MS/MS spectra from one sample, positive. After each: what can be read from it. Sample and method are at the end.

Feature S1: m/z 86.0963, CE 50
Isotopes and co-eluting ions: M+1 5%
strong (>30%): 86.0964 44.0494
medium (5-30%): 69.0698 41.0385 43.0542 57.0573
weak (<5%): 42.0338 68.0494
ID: Ion formula C5H12N+; adduct and structure open. Possibly formed in the source. Estimated probability 1.00. RT = 9.7 min.
Peak formulas, by exact mass: 86.0964 = C5H12N+ (precursor); 69.0698 = C5H9+ loss of NH3; 44.0494 = C2H6N+ loss of C3H6; 43.0542 = C3H7+ loss of C2H5N; 42.0338 = C2H4N+ loss of C3H8; 41.0385 = C3H5+ loss of C2H7N

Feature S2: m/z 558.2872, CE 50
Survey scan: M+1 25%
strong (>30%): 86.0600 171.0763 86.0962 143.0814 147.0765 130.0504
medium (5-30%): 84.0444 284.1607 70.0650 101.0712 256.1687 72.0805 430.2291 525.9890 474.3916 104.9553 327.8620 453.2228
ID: Ion C23H40N7O9+, likely [M+H]+ of C23H39N7O9; structure open. Estimated probability 0.98. RT = 9.7 min.
Peak formulas, by exact mass: 430.2291 = C18H32N5O7+ loss of C5H8N2O2; 256.1687 = C17H22NO+; 171.0763 = C7H11N2O3+; 147.0765 = C5H11N2O3+; 143.0814 = C6H11N2O2+; 130.0504 = C5H8NO3+; 101.0712 = C4H9N2O+; 86.0962 = C5H12N+; 86.0600 = C4H8NO+; 84.0444 = C4H6NO+; 72.0805 = C4H10N+; 70.0650 = C4H8N+

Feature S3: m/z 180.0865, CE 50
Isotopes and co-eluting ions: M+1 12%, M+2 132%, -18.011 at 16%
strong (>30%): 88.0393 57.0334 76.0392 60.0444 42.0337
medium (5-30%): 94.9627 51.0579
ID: Ion formula C6H14NO5+; adduct and structure open. Class: Carboxylic acids and derivatives. Estimated probability 1.00. RT = 9.7 min.
Peak formulas, by exact mass: 88.0393 = C3H6NO2+ loss of C3H8O3; 76.0392 = C2H6NO2+ loss of C4H8O3; 60.0444 = C2H6NO+ loss of C4H8O4; 57.0334 = C3H5O+ loss of C3H9NO4; 42.0337 = C2H4N+ loss of C4H10O5

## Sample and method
Organism: Escherichia coli
Acquired on: Thermo Orbitrap Exploris 240
Time: 0 h
Material: culture supernatant
Treatment: untreated growth control
Strain: clinical isolate
Data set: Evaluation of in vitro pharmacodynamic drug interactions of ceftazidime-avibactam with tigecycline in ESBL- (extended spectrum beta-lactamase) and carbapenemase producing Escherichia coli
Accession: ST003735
